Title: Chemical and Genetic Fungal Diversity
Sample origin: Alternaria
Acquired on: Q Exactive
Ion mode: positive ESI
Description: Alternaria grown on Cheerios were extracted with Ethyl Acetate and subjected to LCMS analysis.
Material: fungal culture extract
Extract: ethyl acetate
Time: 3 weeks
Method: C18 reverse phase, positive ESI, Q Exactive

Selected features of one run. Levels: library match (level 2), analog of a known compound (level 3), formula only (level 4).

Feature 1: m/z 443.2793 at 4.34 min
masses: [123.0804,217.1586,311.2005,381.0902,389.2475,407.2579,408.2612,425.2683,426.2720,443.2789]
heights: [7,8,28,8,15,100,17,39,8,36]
annotation: ["C8H11O+","C15H21O+","C21H27O2+",null,"C27H33O2+","C27H35O3+",null,"C27H37O4+",null,"C27H39O5+ precursor"]
Annotation: Composition C27H39O5+; not identified further. (p = 1.00)

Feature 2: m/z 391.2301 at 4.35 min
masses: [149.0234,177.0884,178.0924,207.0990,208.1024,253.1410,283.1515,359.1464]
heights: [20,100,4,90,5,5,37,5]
annotation: [null,"C7H9N6+",null,"C8H11N6O+",null,null,null,null]
Annotation: C15H30N6O6, seen as [M+H]+. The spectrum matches Hexa(methoxymethyl)melamine, COCN(COC)c1nc(N(COC)COC)nc(N(COC)COC)n1 (MSI level 2).

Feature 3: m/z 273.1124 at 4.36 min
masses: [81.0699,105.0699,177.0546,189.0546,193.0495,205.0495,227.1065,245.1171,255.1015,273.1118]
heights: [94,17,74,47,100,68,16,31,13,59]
annotation: ["C6H9+","C8H9+","C10H9O3+","C11H9O3+","C10H9O4+","C11H9O4+","C15H15O2+","C15H17O3+","C16H15O3+","C16H17O4+ precursor"]
Annotation: Composition C16H17O4+; not identified further. (p = 1.00)

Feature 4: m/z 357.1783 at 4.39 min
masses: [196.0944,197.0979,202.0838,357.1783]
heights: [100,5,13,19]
annotation: ["C8H15NNaO3+",null,"C10H13NNaO2+","C18H26N2NaO4+ precursor"]
Annotation: Ion C18H26N2NaO4+, likely [M+Na]+ of C18H26N2O4; structure open. (p = 1.00).
Structure candidates for C18H26N2O4 [M+Na]+, most likely first: Simplicilliumtide H, CCC(C)C(NC(C)=O)C(=O)N(C)C(Cc1ccccc1)C(=O)O 28% | CC(=O)NC(CC(C)C)C(=O)N(C)C(Cc1ccccc1)C(=O)O (in silico) 10% | CC(NC(=O)C(C)(C)C)C(=O)N(C)C(Cc1ccccc1)C(=O)O 6% | none of these 56%

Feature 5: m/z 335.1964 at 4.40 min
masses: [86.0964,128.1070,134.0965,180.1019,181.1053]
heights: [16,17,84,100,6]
annotation: ["C5H12N+","C7H14NO+","C9H12N+","C10H14NO2+",null]
Annotation: Ion C18H27N2O4+, likely [M+H]+ of C18H26N2O4; structure open. Likely class: Carboxylic acids and derivatives. (p = 1.00).
Structure candidates for C18H26N2O4 [M+H]+, most likely first: Simplicilliumtide H, CCC(C)C(NC(C)=O)C(=O)N(C)C(Cc1ccccc1)C(=O)O 24% | CC(=O)NC(CC(C)C)C(=O)N(C)C(Cc1ccccc1)C(=O)O (in silico) 6% | none of these 70%

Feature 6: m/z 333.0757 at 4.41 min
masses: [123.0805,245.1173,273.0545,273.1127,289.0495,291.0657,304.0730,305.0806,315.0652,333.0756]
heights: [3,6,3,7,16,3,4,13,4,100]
annotation: [null,null,null,null,null,"C18H11O4+","C19H12O4+•","C19H13O4+","C20H11O4+","C20H13O5+ precursor"]
Annotation: Composition C20H13O5+; not identified further. (p = 0.99).
Structure candidates for C20H12O5 [M+H]+, most likely first: O=C1CCC(O)=c2c1c(O)cc1c3ccc(O)c4c3-c(ccc4=O)c21 7% | 1,4,9-trihydroxy-1,2-dihydroperylene-3,10-dione, O=c1ccc2c3c(c4ccc(O)c5c(=O)ccc2c45)C(O)CC(O)=c13 5% | none of these 88%

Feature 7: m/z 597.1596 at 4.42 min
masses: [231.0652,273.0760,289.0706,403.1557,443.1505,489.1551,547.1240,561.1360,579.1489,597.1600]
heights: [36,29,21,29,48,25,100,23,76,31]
annotation: ["C13H11O4+","C15H13O5+","C15H13O6+",null,"C27H23O6+","C28H25O8+","C29H23O11+",null,"C30H27O12+","C30H29O13+ precursor"]
Annotation: Ion C30H29O13+, likely [M+H]+ of C30H28O13; structure open. (p = 0.92)

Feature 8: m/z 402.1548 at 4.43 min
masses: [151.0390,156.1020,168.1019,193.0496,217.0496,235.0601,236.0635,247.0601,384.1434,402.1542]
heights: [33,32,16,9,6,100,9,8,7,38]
annotation: ["C8H7O3+","C8H14NO2+","C9H14NO2+","C10H9O4+","C12H9O4+","C12H11O5+",null,"C13H11O5+","C21H22NO6+","C21H24NO7+ precursor"]
Annotation: Ion C21H24NO7+, likely [M+H]+ of C21H23NO7; structure open. (p = 0.87)

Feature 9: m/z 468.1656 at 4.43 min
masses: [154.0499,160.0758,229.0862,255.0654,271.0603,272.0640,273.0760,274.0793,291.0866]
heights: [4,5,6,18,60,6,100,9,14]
annotation: ["C7H8NO3+","C10H10NO+","C14H13O3+","C15H11O4+","C15H11O5+",null,"C15H13O5+",null,"C15H15O6+"]
Annotation: Composition C25H26NO8+; not identified further. (p = 0.96)

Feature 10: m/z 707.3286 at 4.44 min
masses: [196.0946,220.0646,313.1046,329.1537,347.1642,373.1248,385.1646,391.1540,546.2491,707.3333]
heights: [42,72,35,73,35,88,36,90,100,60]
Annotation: No confident match or formula.

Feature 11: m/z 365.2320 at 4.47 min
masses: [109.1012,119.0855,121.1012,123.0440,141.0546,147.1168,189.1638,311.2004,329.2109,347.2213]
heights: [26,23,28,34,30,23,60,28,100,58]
annotation: ["C8H13+","C9H11+",null,"C7H7O2+","C7H9O3+","C11H15+","C14H21+","C21H27O2+","C21H29O3+","C21H31O4+"]
Annotation: Composition C21H33O5+; not identified further. (p = 1.00)

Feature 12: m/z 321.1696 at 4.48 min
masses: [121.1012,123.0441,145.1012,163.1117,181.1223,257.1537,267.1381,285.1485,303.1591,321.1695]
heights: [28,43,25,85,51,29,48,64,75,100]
annotation: [null,"C7H7O2+","C11H13+","C11H15O+","C11H17O2+","C17H21O2+","C18H19O2+","C18H21O3+","C18H23O4+","C18H25O5+ precursor"]
Annotation: Ion C18H25O5+, likely [M+H]+ of C18H24O5; structure open. (p = 0.97).
Structure candidates for C18H24O5 [M+H]+, most likely first: CC12CCC3C(CCC4(O)C(O)C(=O)C=CC34O)C1CCC2=O 4% | Tricycloalternarene L, CC(CCC(=O)O)C1=CCC2(C)OC3=C(CC12)C(=O)CCC3O 3% | Tricycloalternarene a, CC(CCC(=O)O)C1=CCC2(C)OC3=C(CC12)C(=O)C(O)CC3 3% | none of these 90%

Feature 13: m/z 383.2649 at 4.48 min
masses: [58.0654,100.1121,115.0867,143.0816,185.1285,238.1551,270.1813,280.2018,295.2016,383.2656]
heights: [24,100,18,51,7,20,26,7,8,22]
annotation: ["C3H8N+","C6H14N+","C5H11N2O+","C6H11N2O2+","C9H17N2O2+","C12H20N3O2+","C13H24N3O3+","C15H26N3O2+","C16H27N2O3+","C19H35N4O4+ precursor"]
Annotation: Ion C19H35N4O4+, likely [M+H]+ of C19H34N4O4; structure open. Likely class: Carboxylic acids and derivatives. (p = 0.99)

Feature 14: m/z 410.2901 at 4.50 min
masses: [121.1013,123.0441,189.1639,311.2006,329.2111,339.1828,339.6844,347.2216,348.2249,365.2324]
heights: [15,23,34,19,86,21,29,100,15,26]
annotation: [null,"C7H7O2+","C14H21+","C21H27O2+","C21H29O3+",null,null,"C21H31O4+",null,"C21H33O5+"]
Annotation: Ion C23H40NO5+, likely [M+NH4]+ of C23H36O5; structure open. Likely class: Prenol lipids. (p = 0.95)

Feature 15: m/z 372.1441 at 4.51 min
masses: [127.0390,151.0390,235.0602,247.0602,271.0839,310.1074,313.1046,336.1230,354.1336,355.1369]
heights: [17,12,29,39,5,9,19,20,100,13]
annotation: ["C6H7O3+","C8H7O3+","C12H11O5+","C13H11O5+",null,"C18H16NO4+",null,"C20H18NO4+","C20H20NO5+",null]
Annotation: Ion C20H22NO6+, likely [M+H]+ of C20H21NO6; structure open. (p = 0.92)

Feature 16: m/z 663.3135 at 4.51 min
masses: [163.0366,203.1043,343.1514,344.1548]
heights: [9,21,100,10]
annotation: ["C7H8NaO3+","C11H16NaO2+","C18H24NaO5+",null]
Annotation: Composition C36H48NaO10+; not identified further. (p = 0.92)

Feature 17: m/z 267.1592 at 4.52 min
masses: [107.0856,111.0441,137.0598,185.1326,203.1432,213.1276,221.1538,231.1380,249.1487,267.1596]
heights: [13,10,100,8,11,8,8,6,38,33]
annotation: ["C8H11+","C6H7O2+","C8H9O2+","C14H17+","C14H19O+","C15H17O+","C14H21O2+","C15H19O2+","C15H21O3+","C15H23O4+ precursor"]
Annotation: Composition C15H23O4+; not identified further. (p = 1.00)

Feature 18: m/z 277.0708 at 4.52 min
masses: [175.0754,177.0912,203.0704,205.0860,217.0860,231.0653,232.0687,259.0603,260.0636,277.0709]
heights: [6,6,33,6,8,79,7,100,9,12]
annotation: ["C11H11O2+","C11H13O2+","C12H11O3+","C12H13O3+",null,"C13H11O4+",null,"C14H11O5+",null,"C14H13O6+ precursor"]
Annotation: Ion C14H13O6+, likely [M+H]+ of C14H12O6; structure open. (p = 0.94)

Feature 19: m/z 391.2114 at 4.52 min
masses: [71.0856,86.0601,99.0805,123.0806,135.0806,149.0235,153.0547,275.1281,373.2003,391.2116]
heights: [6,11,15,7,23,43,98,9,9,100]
annotation: ["C5H11+",null,"C6H11O+","C8H11O+","C9H11O+","C8H5O3+","C8H9O3+","C16H19O4+","C22H29O5+","C22H31O6+ precursor"]
Annotation: Composition C22H31O6+; not identified further. (p = 1.00)

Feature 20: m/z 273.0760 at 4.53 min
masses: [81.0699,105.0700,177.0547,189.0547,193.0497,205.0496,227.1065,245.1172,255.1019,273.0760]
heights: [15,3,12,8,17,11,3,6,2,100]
annotation: [null,"C8H9+","C10H9O3+","C11H9O3+","C10H9O4+","C11H9O4+",null,null,null,"C15H13O5+ precursor"]
Annotation: Composition C15H13O5+; not identified further. (p = 1.00)

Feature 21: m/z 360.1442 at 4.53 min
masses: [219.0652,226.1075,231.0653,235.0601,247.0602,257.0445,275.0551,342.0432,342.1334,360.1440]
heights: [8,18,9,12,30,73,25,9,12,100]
annotation: ["C12H11O4+","C11H16NO4+","C13H11O4+","C12H11O5+","C13H11O5+","C14H9O5+","C14H11O6+",null,"C19H20NO5+","C19H22NO6+ precursor"]
Annotation: Ion C19H22NO6+, likely [M+H]+ of C19H21NO6; structure open. (p = 0.81)

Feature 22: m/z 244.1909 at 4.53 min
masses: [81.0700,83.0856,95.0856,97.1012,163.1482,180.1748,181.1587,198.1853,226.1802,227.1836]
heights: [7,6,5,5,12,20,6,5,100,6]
annotation: ["C6H9+","C6H11+","C7H11+","C7H13+","C12H19+","C12H22N+","C12H21O+","C12H24NO+","C13H24NO2+",null]
Annotation: Ion C13H26NO3+, likely [M+H]+ of C13H25NO3; structure open. Likely class: Fatty Acyls. (p = 0.98).
Structure candidates for C13H25NO3 [M+H]+, most likely first: 13-amino-13-oxotridecanoic acid, NC(=O)CCCCCCCCCCCC(=O)O (in silico) 21% | none of these 79%

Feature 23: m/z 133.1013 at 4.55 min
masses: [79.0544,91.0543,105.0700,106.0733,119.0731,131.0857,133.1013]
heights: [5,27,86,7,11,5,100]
annotation: ["C6H7+","C7H7+","C8H9+",null,null,null,"C10H13+ precursor"]
Annotation: Composition C10H13+; not identified further. (p = 1.00)

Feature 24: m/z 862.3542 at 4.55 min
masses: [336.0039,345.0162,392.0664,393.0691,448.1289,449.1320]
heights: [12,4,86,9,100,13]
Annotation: No annotation.

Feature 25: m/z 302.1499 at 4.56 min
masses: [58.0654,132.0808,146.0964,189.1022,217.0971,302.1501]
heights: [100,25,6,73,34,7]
annotation: ["C3H8N+","C9H10N+","C10H12N+","C11H13N2O+","C12H13N2O2+","C16H20N3O3+ precursor"]
Annotation: Tentative composition C16H20N3O3+. (p = 0.74)

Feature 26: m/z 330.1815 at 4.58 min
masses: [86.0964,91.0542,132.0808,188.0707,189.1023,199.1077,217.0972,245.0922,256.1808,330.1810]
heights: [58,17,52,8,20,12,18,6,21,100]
annotation: ["C5H12N+","C7H7+","C9H10N+","C11H10NO2+","C11H13N2O+","C9H15N2O3+","C12H13N2O2+","C13H13N2O3+","C16H22N3+","C18H24N3O3+ precursor"]
Annotation: Composition C18H24N3O3+; not identified further. (p = 0.99)

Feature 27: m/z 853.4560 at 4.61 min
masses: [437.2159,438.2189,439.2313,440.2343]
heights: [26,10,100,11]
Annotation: No confident match or formula.

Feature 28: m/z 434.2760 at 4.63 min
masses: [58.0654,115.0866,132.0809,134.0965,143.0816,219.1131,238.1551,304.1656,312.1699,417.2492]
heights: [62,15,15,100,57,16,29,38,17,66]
annotation: ["C3H8N+","C5H11N2O+","C9H10N+","C9H12N+","C6H11N2O2+","C12H15N2O2+","C12H20N3O2+","C16H22N3O3+",null,"C22H33N4O4+"]
Annotation: Ion C22H36N5O4+, likely [M+NH4]+ of C22H32N4O4; structure open. Likely class: Carboxylic acids and derivatives. (p = 0.97)

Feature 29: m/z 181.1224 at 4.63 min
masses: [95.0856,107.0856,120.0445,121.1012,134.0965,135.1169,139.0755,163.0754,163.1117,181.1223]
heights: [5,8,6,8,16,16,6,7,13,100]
annotation: ["C7H11+","C8H11+",null,null,null,"C10H15+","C8H11O2+",null,"C11H15O+","C11H17O2+ precursor"]
Annotation: Composition C11H17O2+; not identified further. (p = 1.00).
Structure candidates, most likely first: Dihydroactinidiolide, CC1(C)CCCC2(C)OC(=O)C=C12 as [M+H]+ 26% | 5-(but-3-en-1-yl)-3-propylfuran-2(5H)-one, C=CCCC1C=C(CCC)C(=O)O1 as [M+H]+ 15% | 2-(4-hydroxy-4-methylhexyl)-2H-furan-5-one, CCC(C)(O)CCCC1C=CC(=O)O1 as [M+H-H2O]+ (in silico) 3% | none of these 56%

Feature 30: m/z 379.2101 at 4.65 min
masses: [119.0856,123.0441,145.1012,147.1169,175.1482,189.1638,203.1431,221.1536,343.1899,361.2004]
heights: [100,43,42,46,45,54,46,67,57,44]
annotation: ["C9H11+","C7H7O2+","C11H13+","C11H15+","C13H19+","C14H21+","C14H19O+","C14H21O2+","C21H27O4+","C21H29O5+"]
Annotation: Composition C21H31O6+; not identified further. (p = 1.00).
Structure candidates for C21H30O6 [M+H]+, most likely first: Tricycloalterfurene F, CC(=CC1CC2(C)OC3=C(CC2O1)C(=O)C(O)CC3)CCCC(C)C(=O)O 7% | Tricycloalterfurene E, CC(=CC1CC2(C)OC3=C(CC2O1)C(=O)CCC3O)CCCC(C)C(=O)O 3% | none of these 90%
